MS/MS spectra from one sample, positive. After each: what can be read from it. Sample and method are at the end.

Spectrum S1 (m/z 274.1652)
{95.0493 / 16 C6H7O+; 97.0649 / 14 C6H9O+; 99.0442 / 20 C5H7O2+; 109.0650 / 15 C7H9O+; 111.0806 / 15 C7H11O+; 119.0164 / 13; 123.0808 / 12 C8H11O+; 125.0964 / 11 C8H13O+; 153.0914 / 12 C9H13O2+; 160.0606 / 29 C6H10NO4+; 179.1071 / 11 C11H15O2+ (C2H9NO3 lost); 209.1174 / 27 C12H17O3+ (CH7NO2 lost); 211.1333 / 11 C12H19O3+ (CH5NO2 lost); 215.1280 / 100 C11H19O4+ (C2H5NO lost); 216.1316 / 12; 221.1172 / 23 C13H17O3+ (2 H2O + NH3 lost); 228.1020 / 32; 239.1282 / 33 C13H19O4+ (H2O + NH3 lost)}
Assignment: Composition C13H24NO5+; not identified further. (p = 0.98). tR 2.6 min.

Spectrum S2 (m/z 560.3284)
{69.0339 / 14 C4H5O+; 70.0655 / 4; 73.0288 / 5 C3H5O2+; 83.0493 / 8 C5H7O+; 86.0966 / 5; 87.0442 / 37 C4H7O2+; 89.0599 / 100 C4H9O2+; 90.0632 / 4; 95.0493 / 4 C6H7O+; 99.0442 / 33 C5H7O2+; 111.0443 / 19 C6H7O2+; 125.0600 / 9 C7H9O2+; 131.0709 / 5 C6H11O3+; 133.0863 / 46 C6H13O3+; 155.0706 / 17 C8H11O3+; 173.0811 / 6 C8H13O4+; 177.1124 / 7 C8H17O4+; 195.1234 / 4}
Assignment: Ion C24H50NO13+, likely [M+NH4]+ of C24H46O13; structure open. (p = 0.98). tR 2.7 min.

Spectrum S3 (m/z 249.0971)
{59.0496 / 19 C3H7O+; 97.0649 / 5 C6H9O+; 105.0184 / 6 C3H5O4+; 111.0078 / 8 C5H3O3+; 115.0391 / 6 C5H7O3+; 115.0755 / 10 C6H11O2+; 121.1014 / 5; 129.0184 / 11 C5H5O4+; 129.0549 / 15 C6H9O3+; 131.0859 / 4; 133.0498 / 17 C5H9O4+; 139.0029 / 57; 149.0961 / 8; 157.0133 / 36; 157.0496 / 100 C7H9O4+ (C3H8O3 lost); 158.0528 / 6; 167.1068 / 4; 185.0448 / 30 C8H9O5+ (C2H8O2 lost)}
Assignment: Ion C10H17O7+, likely [M+H]+ of C10H16O7; structure open. Class: Carboxylic acids and derivatives. (p = 0.96). tR 2.7 min.
Ranked candidates for C10H16O7 [M+H]+: 5-ethoxy-3-ethoxycarbonyl-3-hydroxy-5-oxopentanoic acid, CCOC(=O)CC(O)(CC(=O)O)C(=O)OCC: 30%; CCOC(=O)CC(O)(CC(=O)OCC)C(=O)O: 29%; 2-ethoxy-2-(2-ethoxy-2-oxoethyl)butanedioic acid, CCOC(=O)CC(CC(=O)O)(OCC)C(=O)O: 5%; not listed: 36%

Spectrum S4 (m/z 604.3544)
{69.0339 / 15 C4H5O+; 73.0287 / 7 C3H5O2+; 83.0493 / 10 C5H7O+; 87.0442 / 40 C4H7O2+; 89.0598 / 100 C4H9O2+; 90.0631 / 5; 95.0493 / 5 C6H7O+; 99.0442 / 36 C5H7O2+; 111.0443 / 17 C6H7O2+; 113.0599 / 4; 125.0601 / 8 C7H9O2+; 129.0549 / 5 C6H9O3+; 131.0706 / 6 C6H11O3+; 133.0863 / 56 C6H13O3+; 137.0600 / 5 C8H9O2+; 155.0705 / 18 C8H11O3+; 173.0812 / 5 C8H13O4+; 177.1124 / 10 C8H17O4+}
Assignment: Ion C26H54NO14+, likely [M+NH4]+ of C26H50O14; structure open. (p = 0.96). tR 2.7 min.

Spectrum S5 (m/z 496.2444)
{86.0966 / 19 C5H12N+; 119.0494 / 12 C8H7O+; 121.0650 / 12 C8H9O+; 147.0444 / 21 C9H7O2+; 149.0600 / 59 C9H9O2+; 155.0704 / 12 C8H11O3+; 161.0598 / 23 C10H9O2+; 173.1287 / 17 C8H17N2O2+; 175.0393 / 80 C10H7O3+; 191.0344 / 17 C10H7O4+; 209.0812 / 13 C11H13O4+; 283.0967 / 16 C17H15O4+; 309.0760 / 13 C18H13O5+; 325.1069 / 13 C19H17O5+; 351.0862 / 19 C20H15O6+; 408.1442 / 77 C23H22NO6+ (C4H12N2 lost); 409.1479 / 21; 496.2446 / 100 C27H34N3O6+ precursor}
Assignment: Ion C27H34N3O6+, likely [M+H]+ of C27H33N3O6; structure open. (p = 0.94). tR 2.7 min.
Ranked candidates for C27H33N3O6 [M+H]+: COc1ccc2cc1Oc1cc(cc(OC)c1O)C=CC(=O)NCCCCNCCCNC(=O)C=C2: 7%; COc1cc2ccc1Oc1cc(cc(OC)c1O)C=CC(=O)NCCCCNCCCNC(=O)C=C2 (in silico): 5%; COc1c2ccc(c1OC)Oc1cc(ccc1O)C=CC(=O)NCCCNCCCCNC(=O)C=C2: 4%; not listed: 84%

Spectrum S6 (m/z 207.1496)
{73.0651 / 10 C4H9O+; 84.9599 / 4; 123.0807 / 3; 148.1123 / 100 C10H14N+ (C2H5NO lost); 149.0963 / 8 C10H13O+ (C2H6N2 lost); 149.1156 / 10}
Assignment: Composition C12H19N2O+; not identified further. (p = 0.98). tR 2.7 min.

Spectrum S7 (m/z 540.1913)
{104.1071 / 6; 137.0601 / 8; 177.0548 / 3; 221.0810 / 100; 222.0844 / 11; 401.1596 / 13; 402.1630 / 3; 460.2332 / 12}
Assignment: Unassigned. tR 2.8 min.

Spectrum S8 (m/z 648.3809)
{69.0339 / 14 C4H5O+; 73.0288 / 6 C3H5O2+; 83.0494 / 9 C5H7O+; 87.0442 / 37 C4H7O2+; 89.0598 / 100 C4H9O2+; 95.0494 / 4; 99.0442 / 33 C5H7O2+; 111.0442 / 14 C6H7O2+; 125.0601 / 10 C7H9O2+; 129.0549 / 4 C6H9O3+; 131.0706 / 7 C6H11O3+; 133.0862 / 60 C6H13O3+; 134.0898 / 3; 137.0603 / 5 C8H9O2+; 155.0706 / 19 C8H11O3+; 173.0811 / 6 C8H13O4+; 177.1125 / 10 C8H17O4+}
Assignment: Ion C28H58NO15+, likely [M+NH4]+ of C28H54O15; structure open. (p = 0.95). tR 2.8 min.
Ranked candidates for C28H54O15 [M+NH4]+: OCCOCCOCCOCCOCCOCCOC1COC2C(OCCOCCOCCOCCOCCO)COC12 (in silico): 14%; not listed: 86%

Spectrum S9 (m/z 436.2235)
{72.0811 / 14 C4H10N+; 119.0494 / 4 C8H7O+; 145.0286 / 6 C9H5O2+; 146.0366 / 5 C9H6O2+•; 155.1181 / 5 C8H15N2O+; 172.1445 / 4 C8H18N3O+; 181.0498 / 6 C9H9O4+; 203.0947 / 11 C12H13NO2+•; 265.0859 / 15 C17H13O3+; 290.0813 / 8 C18H12NO3+; 291.0655 / 16 C18H11O4+; 347.1392 / 8 C21H19N2O3+ (C4H11NO lost); 348.1232 / 41 C21H18NO4+ (C4H12N2 lost); 349.1266 / 11; 362.1385 / 4 C22H20NO4+ (C3H10N2 lost); 418.2126 / 5 C25H28N3O3+ (H2O lost); 419.1960 / 10 C25H27N2O4+ (NH3 lost); 436.2233 / 100 C25H30N3O4+ precursor}
Assignment: Ion C25H30N3O4+, likely [M+H]+ of C25H29N3O4; structure open. (p = 0.96). tR 2.8 min.
Ranked candidates for C25H29N3O4 [M+H]+: Cadabicine, O=C1C=Cc2ccc(O)c(c2)Oc2ccc(cc2)C=CC(=O)NCCCNCCCCN1: 28%; O=C1C=Cc2ccc(cc2)Oc2cc(ccc2O)C=CC(=O)NCCCNCCCCN1 (in silico): 8%; not listed: 64%

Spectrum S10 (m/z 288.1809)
{60.0449 / 68; 81.0700 / 35 C6H9+; 86.0966 / 100; 95.0493 / 36 C6H7O+; 99.0441 / 45 C5H7O2+; 109.0650 / 39 C7H9O+; 109.1014 / 55 C8H13+; 121.0650 / 59 C8H9O+; 123.0806 / 37 C8H11O+; 127.1120 / 47 C8H15O+; 132.1023 / 70; 133.1013 / 35 C10H13+; 141.0914 / 35 C8H13O2+; 209.1540 / 56 C13H21O2+ (CH5NO3 lost); 217.1225 / 64 C14H17O2+ (H9NO3 lost); 227.1644 / 62 C13H23O3+ (CH3NO2 lost); 235.1333 / 59 C14H19O3+ (2 H2O + NH3 lost); 253.1438 / 56 C14H21O4+ (H2O + NH3 lost)}
Assignment: Composition C14H26NO5+; not identified further. (p = 1.00). tR 2.8 min.

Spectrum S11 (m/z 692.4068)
{69.0338 / 12 C4H5O+; 73.0287 / 4 C3H5O2+; 73.0652 / 4; 83.0493 / 8 C5H7O+; 86.0967 / 3; 87.0442 / 34 C4H7O2+; 89.0598 / 100 C4H9O2+; 95.0492 / 4; 99.0441 / 29 C5H7O2+; 111.0443 / 15 C6H7O2+; 125.0601 / 7 C7H9O2+; 131.0705 / 7 C6H11O3+; 133.0862 / 50 C6H13O3+; 134.0897 / 3; 155.0705 / 12 C8H11O3+; 173.0811 / 4 C8H13O4+; 177.1125 / 7 C8H17O4+; 199.0971 / 3}
Assignment: Ion C30H62NO16+, likely [M+NH4]+ of C30H58O16; structure open. (p = 0.96). tR 2.8 min.

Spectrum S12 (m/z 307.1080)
{86.0965 / 4; 124.0760 / 19; 126.0916 / 6; 136.0761 / 11 C8H10NO+; 138.0917 / 24; 152.0709 / 15 C8H10NO2+; 164.0708 / 100 C9H10NO2+; 165.0742 / 13; 166.0864 / 9; 170.0814 / 4; 182.0816 / 27; 183.0850 / 4; 184.0973 / 6; 261.1024 / 18 C17H13N2O+ (CH2O2 lost); 289.1551 / 3; 307.1078 / 45 C18H15N2O3+ precursor}
Assignment: Tentative composition C18H15N2O3+. (p = 0.59). tR 2.9 min.

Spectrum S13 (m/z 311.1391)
{107.0493 / 76 C7H7O+; 108.0526 / 5; 124.0760 / 20 C7H10NO+; 138.0917 / 4; 144.0810 / 3; 146.0603 / 23 C9H8NO+; 166.0864 / 6 C9H12NO2+; 188.0709 / 100 C11H10NO2+; 189.0743 / 12; 234.1126 / 3; 294.1125 / 20 C18H16NO3+ (NH3 lost); 294.1333 / 4; 295.1161 / 5}
Assignment: Ion C18H19N2O3+, likely [M+H]+ of C18H18N2O3; structure open. (p = 0.99). tR 3.0 min.

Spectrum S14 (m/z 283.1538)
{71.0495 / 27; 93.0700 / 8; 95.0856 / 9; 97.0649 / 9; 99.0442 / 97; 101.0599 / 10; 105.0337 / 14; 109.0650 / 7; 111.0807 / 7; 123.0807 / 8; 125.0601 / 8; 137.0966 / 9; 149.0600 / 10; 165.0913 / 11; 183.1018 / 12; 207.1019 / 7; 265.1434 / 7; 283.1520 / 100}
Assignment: Unassigned. tR 3.0 min.

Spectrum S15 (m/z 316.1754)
{71.0494 / 7 C4H7O+; 99.0442 / 52 C5H7O2+; 107.0493 / 20 C7H7O+; 111.0806 / 11 C7H11O+; 119.0858 / 8 C9H11+; 123.0806 / 10 C8H11O+; 133.0651 / 25 C9H9O+; 155.1068 / 9 C9H15O2+; 165.0912 / 21 C10H13O2+; 183.1019 / 100 C10H15O3+; 184.1052 / 9; 187.0756 / 7 C12H11O2+; 192.1022 / 9; 194.1181 / 12 C11H16NO2+; 263.1640 / 9; 281.1174 / 12; 281.1749 / 10; 283.1542 / 12}
Assignment: Ion C15H26NO6+, likely [M+NH4]+ of C15H22O6; structure open. (p = 0.97). tR 3.0 min.

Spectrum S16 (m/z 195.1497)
{70.0655 / 7 C4H8N+; 73.0287 / 4; 80.0497 / 8 C5H6N+; 84.0809 / 7 C5H10N+; 86.0966 / 18 C5H12N+; 89.0597 / 6; 122.0968 / 3; 124.0760 / 63 C7H10NO+ (C4H9N lost); 128.1072 / 7 C7H14NO+ (C4H5N lost); 135.1171 / 4 C10H15+ (CH4N2O lost); 136.1125 / 100 C9H14N+ (C2H5NO lost); 137.0964 / 3; 137.1158 / 11; 140.1074 / 4 C8H14NO+ (C3H5N lost); 150.0916 / 10 C9H12NO+ (C2H7N lost); 153.1389 / 59 C9H17N2+ (C2H2O lost); 154.1420 / 5; 195.1497 / 64 C11H19N2O+ precursor}
Assignment: Composition C11H19N2O+; not identified further. May be an in-source fragment. (p = 0.99). tR 3.1 min.

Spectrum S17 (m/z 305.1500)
{95.0856 / 4 C7H11+; 124.0759 / 6 C7H10NO+; 138.0916 / 15 C8H12NO+; 150.0552 / 5 C8H8NO2+; 166.0864 / 13 C9H12NO2+; 180.1022 / 57 C10H14NO2+; 181.1056 / 8; 200.1074 / 6 C13H14NO+; 214.1229 / 6 C14H16NO+ (C2H5NO3 lost); 217.1335 / 5 C13H17N2O+ (C3H4O3 lost); 242.1178 / 9 C15H16NO2+ (CH5NO2 lost); 245.1286 / 64 C14H17N2O2+ (C2H4O2 lost); 245.1645 / 6; 246.1322 / 9; 259.1447 / 5 C15H19N2O2+ (CH2O2 lost); 287.1392 / 100 C16H19N2O3+ (H2O lost); 288.1426 / 18; 305.1501 / 18 C16H21N2O4+ precursor}
Assignment: Ion C16H21N2O4+, likely [M+H]+ of C16H20N2O4; structure open. (p = 0.96). tR 3.1 min.

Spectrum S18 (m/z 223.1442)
{58.0656 / 3; 80.0496 / 3; 84.0809 / 4; 86.0966 / 7 C5H12N+; 93.0700 / 6 C7H9+; 111.0806 / 4; 128.1072 / 4 C7H14NO+ (C5H5NO lost); 136.1125 / 58 C9H14N+ (C3H5NO2 lost); 137.1158 / 5; 153.1388 / 42 C9H17N2+ (C3H2O2 lost); 154.1420 / 4; 165.0549 / 6; 165.1275 / 3; 181.1338 / 5 C10H17N2O+ (C2H2O lost); 195.1497 / 100 C11H19N2O+ (CO lost); 196.1531 / 12; 223.1440 / 6 C12H19N2O2+ precursor}
Assignment: Composition C12H19N2O2+; not identified further. Class: Organooxygen compounds. (p = 1.00). tR 3.1 min.

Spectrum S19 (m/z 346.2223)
{71.0495 / 43 C4H7O+; 81.0701 / 33 C6H9+; 95.0857 / 43 C7H11+; 97.0649 / 31 C6H9O+; 99.0442 / 31 C5H7O2+; 107.0857 / 51 C8H11+; 109.1015 / 31 C8H13+; 123.0808 / 35 C8H11O+; 125.0600 / 36 C7H9O2+; 125.0965 / 41 C8H13O+; 149.0965 / 36 C10H13O+; 153.0911 / 34 C9H13O2+; 167.1069 / 56 C10H15O2+; 183.1020 / 41 C10H15O3+; 209.1177 / 60; 293.1751 / 100 C17H25O4+ (2 H2O + NH3 lost); 311.1855 / 71 C17H27O5+ (H2O + NH3 lost); 329.1964 / 49 C17H29O6+ (NH3 lost)}
Assignment: Composition C17H32NO6+; not identified further. (p = 1.00). tR 3.1 min.

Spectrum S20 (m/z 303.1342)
{86.0238 / 4; 124.0760 / 21 C7H10NO+; 132.0295 / 21 C4H6NO4+; 138.0918 / 4; 142.0866 / 4 C7H12NO2+; 155.1069 / 4; 180.1023 / 100 C10H14NO2+; 181.1056 / 11; 188.0922 / 6 C8H14NO4+; 229.1337 / 9 C14H17N2O+ (C2H2O3 lost); 243.1130 / 4 C14H15N2O2+ (C2H4O2 lost); 256.1908 / 4; 257.1287 / 59 C15H17N2O2+ (CH2O2 lost); 258.1323 / 10; 259.1443 / 3; 285.1235 / 12 C16H17N2O3+ (H2O lost); 303.1329 / 21 C16H19N2O4+ precursor}
Assignment: Composition C16H19N2O4+; not identified further. (p = 0.99). tR 3.2 min.

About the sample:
Organism or sample type: Homo sapiens
Instrument: Q Exactive
Study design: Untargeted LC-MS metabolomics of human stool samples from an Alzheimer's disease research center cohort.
Material: stool
Dataset: U19 Stanford ADRC Samples
MassIVE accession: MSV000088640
